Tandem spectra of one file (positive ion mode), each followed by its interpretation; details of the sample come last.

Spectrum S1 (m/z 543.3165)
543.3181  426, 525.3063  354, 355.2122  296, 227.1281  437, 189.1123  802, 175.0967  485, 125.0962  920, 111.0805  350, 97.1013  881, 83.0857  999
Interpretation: Best ion formula, uncertain: C28H47O10+. RT 10.7 min.

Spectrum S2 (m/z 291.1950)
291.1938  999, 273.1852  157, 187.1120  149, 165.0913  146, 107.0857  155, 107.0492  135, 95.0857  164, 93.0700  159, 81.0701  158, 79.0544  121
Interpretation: Unknown. RT 11.8 min.

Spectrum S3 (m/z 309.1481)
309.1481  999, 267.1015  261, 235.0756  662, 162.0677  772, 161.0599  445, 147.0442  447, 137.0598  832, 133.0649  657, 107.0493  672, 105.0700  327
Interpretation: Composition C20H21O3+; not identified further. RT 10.9 min.

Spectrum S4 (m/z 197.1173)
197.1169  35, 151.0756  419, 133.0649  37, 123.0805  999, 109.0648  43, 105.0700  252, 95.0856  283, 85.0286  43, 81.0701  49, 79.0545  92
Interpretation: Composition C11H17O3+; not identified further. RT 9.6 min.

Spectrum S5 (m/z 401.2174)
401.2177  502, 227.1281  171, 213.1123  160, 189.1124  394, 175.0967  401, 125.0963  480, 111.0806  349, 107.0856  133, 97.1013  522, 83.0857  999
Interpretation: Best ion formula, uncertain: C20H33O8+. RT 9.8 min.

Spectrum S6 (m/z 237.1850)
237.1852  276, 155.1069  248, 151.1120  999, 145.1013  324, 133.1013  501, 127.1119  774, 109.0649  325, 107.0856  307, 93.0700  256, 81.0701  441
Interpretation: Composition C15H25O2+; not identified further. RT 11.1 min.

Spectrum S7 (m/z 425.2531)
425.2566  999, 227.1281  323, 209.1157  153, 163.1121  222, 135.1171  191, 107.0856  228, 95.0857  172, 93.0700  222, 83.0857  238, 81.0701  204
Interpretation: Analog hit: FA 18:3;O2 | [M+H-H2O]+ | delta +132.0423 | +C5H8O4. Ion formula C23H37O7+. The scaffold is a hypothesis. RT 10.3 min.

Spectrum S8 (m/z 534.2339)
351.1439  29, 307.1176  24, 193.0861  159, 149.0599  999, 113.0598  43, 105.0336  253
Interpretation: Ion C27H36NO10+, likely [M+NH4]+ of C27H32O10; structure open. Class: Benzene and substituted derivatives. RT 11.9 min.
Candidates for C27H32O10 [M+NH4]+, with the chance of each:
  O=C(CCCC(=O)OCCOCCOC(=O)c1ccccc1)OCCOCCOC(=O)c1ccccc1 (in silico) (17%)
  CC(CC(=O)OCCOCCOC(=O)c1ccccc1)C(=O)OCCOCCOC(=O)c1ccccc1 (in silico) (3%)
  other (80%)

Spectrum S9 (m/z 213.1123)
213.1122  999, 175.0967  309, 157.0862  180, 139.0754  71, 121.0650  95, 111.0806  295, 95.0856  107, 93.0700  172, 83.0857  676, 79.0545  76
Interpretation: Composition C11H17O4+; not identified further. RT 9.8 min.

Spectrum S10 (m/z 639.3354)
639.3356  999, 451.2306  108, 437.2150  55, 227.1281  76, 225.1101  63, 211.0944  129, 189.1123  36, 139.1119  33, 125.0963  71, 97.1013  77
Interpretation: Ion C31H52NaO12+, likely [M+Na]+ of C31H52O12; structure open. Class: Glycerolipids. RT 11.4 min.

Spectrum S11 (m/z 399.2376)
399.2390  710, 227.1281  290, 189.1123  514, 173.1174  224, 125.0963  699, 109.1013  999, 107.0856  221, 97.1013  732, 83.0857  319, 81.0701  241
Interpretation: Composition C21H35O7+; not identified further. Possibly formed in the source. RT 11.5 min.

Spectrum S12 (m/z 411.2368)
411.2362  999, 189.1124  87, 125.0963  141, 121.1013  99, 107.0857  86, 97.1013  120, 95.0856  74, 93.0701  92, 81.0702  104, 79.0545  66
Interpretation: Composition C22H35O7+; not identified further. This ion alone may not settle the call. RT 10.3 min.

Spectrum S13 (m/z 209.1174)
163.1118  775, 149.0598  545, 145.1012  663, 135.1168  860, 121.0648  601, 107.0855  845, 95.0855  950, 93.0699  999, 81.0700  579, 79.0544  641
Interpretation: Level 3: related to the [M+H]+ ion of Dihydroactinidiolide, CC1(C)CCCC2(C)OC(=O)C=C12, with +CO (+27.9949 Da). Formula C12H16O3, [M+H]+. The link is tentative. RT 9.7 min.

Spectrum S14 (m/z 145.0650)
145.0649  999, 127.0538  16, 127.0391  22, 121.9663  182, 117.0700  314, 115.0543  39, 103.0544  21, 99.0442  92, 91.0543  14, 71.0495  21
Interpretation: Composition C10H9O+; not identified further. RT 10.3 min.

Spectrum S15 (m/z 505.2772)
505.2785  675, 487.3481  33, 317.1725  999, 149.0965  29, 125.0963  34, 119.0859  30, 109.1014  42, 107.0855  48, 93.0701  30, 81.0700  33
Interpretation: Ion C26H42NaO8+, likely [M+Na]+ of C26H42O8; structure open. RT 11.1 min.

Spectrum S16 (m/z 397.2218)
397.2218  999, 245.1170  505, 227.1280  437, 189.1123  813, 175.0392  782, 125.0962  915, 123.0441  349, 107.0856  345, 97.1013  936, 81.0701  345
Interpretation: Composition C21H33O7+; not identified further. This ion alone may not settle the call. RT 10.0 min.

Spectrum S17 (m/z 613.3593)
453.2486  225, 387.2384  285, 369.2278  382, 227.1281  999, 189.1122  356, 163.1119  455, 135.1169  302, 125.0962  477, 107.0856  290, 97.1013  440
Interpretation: Ion C32H53O11+, likely [M+H]+ of C32H52O11; structure open. RT 11.4 min.

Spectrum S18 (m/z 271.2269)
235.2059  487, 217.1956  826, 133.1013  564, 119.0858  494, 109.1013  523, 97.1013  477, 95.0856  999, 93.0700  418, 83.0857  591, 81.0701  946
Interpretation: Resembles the [M+H]+ spectrum of 16-hydroxypalmitic acid (O=C(O)CCCCCCCCCCCCCCCO, m/z 273.2424); the precursor differs by -H2. Likely C16H30O3, observed as [M+H]+. The scaffold is a hypothesis. RT 11.8 min.

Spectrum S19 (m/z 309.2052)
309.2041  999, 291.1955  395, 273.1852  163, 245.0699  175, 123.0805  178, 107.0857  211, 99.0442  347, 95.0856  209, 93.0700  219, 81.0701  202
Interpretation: No confident match or formula. RT 10.3 min.

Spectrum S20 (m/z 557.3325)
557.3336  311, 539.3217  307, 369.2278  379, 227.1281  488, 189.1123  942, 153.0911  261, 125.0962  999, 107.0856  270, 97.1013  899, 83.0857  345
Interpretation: Composition C29H49O10+; not identified further. This ion alone may not settle the call. RT 11.0 min.

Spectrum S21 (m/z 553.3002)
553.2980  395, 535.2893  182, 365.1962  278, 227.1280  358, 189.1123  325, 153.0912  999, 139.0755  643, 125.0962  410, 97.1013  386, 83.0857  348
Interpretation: Best ion formula, uncertain: C29H45O10+. This ion alone may not settle the call. RT 10.9 min.

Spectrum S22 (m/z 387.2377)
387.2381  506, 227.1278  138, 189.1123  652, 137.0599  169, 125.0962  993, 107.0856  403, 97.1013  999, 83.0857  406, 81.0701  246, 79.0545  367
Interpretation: Ion C20H35O7+, likely [M+H]+ of C20H34O7; structure open. RT 10.0 min.
Candidates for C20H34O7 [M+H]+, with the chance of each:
  CCOC(=O)CCCCCCCC(=O)OC(=O)CCCCCCCC(=O)O (in silico) (14%)
  other (86%)

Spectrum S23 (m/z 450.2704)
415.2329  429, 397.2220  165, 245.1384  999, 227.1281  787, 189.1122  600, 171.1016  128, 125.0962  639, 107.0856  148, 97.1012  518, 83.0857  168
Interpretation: Best ion formula, uncertain: C21H40NO9+. RT 10.0 min.

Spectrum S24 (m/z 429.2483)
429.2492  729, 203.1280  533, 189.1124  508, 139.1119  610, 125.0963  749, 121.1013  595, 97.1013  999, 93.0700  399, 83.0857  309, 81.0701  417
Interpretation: Composition C22H37O8+; not identified further. RT 10.3 min.

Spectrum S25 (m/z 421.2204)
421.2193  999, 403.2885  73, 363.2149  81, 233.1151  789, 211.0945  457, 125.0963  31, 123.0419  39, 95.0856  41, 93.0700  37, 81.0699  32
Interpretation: Ion C21H34NaO7+, likely [M+Na]+ of C21H34O7; structure open. RT 10.4 min.

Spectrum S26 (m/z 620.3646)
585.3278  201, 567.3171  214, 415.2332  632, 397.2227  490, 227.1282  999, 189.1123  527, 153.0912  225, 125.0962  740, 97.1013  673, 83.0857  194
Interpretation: Best ion formula, uncertain: C30H54NO12+. RT 11.1 min.

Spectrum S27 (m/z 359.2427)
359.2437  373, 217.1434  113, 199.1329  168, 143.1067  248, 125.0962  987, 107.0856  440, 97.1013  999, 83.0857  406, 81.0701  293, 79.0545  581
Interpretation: Formula only (level 4): C19H34O6, [M+H]+. RT 9.6 min.

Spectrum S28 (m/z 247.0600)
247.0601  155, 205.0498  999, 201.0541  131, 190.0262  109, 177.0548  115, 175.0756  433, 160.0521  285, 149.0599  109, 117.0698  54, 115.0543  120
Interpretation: Composition C13H11O5+; not identified further. RT 11.1 min.

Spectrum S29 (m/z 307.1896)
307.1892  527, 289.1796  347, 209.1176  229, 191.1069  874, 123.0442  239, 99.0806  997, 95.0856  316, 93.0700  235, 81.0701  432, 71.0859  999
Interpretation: Composition C18H27O4+; not identified further. RT 11.7 min.

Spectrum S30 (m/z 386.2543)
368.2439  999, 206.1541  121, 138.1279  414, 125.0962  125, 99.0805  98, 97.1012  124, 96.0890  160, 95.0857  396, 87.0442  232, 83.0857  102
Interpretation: Ion C20H36NO6+, likely [M+H]+ of C20H35NO6; structure open. RT 10.1 min.

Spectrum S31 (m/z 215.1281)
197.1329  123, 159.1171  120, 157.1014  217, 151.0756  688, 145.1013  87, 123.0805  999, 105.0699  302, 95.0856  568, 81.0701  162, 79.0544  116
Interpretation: Ion C11H19O4+, likely [M+H]+ of C11H18O4; structure open. RT 9.6 min.

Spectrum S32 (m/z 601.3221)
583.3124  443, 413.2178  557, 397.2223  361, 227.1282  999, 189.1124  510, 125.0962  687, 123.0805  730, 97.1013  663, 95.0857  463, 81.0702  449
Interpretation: Ion C30H49O12+, likely [M+H]+ of C30H48O12; structure open. RT 10.9 min.

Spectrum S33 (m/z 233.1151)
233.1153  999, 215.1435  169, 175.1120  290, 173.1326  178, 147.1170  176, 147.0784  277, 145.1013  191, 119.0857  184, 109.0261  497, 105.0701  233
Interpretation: Composition C12H18NaO3+; not identified further. RT 9.7 min.

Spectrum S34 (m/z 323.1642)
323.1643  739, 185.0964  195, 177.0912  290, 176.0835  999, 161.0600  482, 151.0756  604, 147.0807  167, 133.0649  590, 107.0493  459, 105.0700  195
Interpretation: Precursor ion composition C21H23O3+; no structure assigned. RT 11.6 min.

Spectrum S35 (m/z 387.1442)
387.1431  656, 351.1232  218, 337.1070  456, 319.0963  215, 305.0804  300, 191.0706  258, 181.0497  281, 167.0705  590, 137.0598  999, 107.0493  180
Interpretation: Composition C21H23O7+; not identified further. RT 9.7 min.

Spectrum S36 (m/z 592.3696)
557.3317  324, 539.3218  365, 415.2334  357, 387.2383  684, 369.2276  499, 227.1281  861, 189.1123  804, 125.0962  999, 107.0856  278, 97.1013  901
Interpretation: Ion C29H54NO11+, likely [M+NH4]+ of C29H50O11; structure open. RT 11.0 min.

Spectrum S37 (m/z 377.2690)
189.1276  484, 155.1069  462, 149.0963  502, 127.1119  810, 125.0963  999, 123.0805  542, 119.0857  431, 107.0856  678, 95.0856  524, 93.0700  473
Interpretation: Composition C23H37O4+; not identified further. This ion alone may not settle the call. RT 10.6 min.

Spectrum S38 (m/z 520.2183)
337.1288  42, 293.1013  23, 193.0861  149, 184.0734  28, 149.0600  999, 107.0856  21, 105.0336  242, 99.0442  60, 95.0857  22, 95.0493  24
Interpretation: Ion C26H34NO10+, likely [M+NH4]+ of C26H30O10; structure open. Class: Benzene and substituted derivatives. RT 11.6 min.
Candidates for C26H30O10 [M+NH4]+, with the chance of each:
  O=C(CCC(=O)OCCOCCOC(=O)c1ccccc1)OCCOCCOC(=O)c1ccccc1 (in silico) (23%)
  other (77%)

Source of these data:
Species: Solanum lycopersicum
Acquired on: Q Exactive
This injection: material: Endocarp; method: Scherzo column, positive ESI, Q Exactive; extract: methanol-water (1:1)
Project: Tomato Endophyte Positive Mode
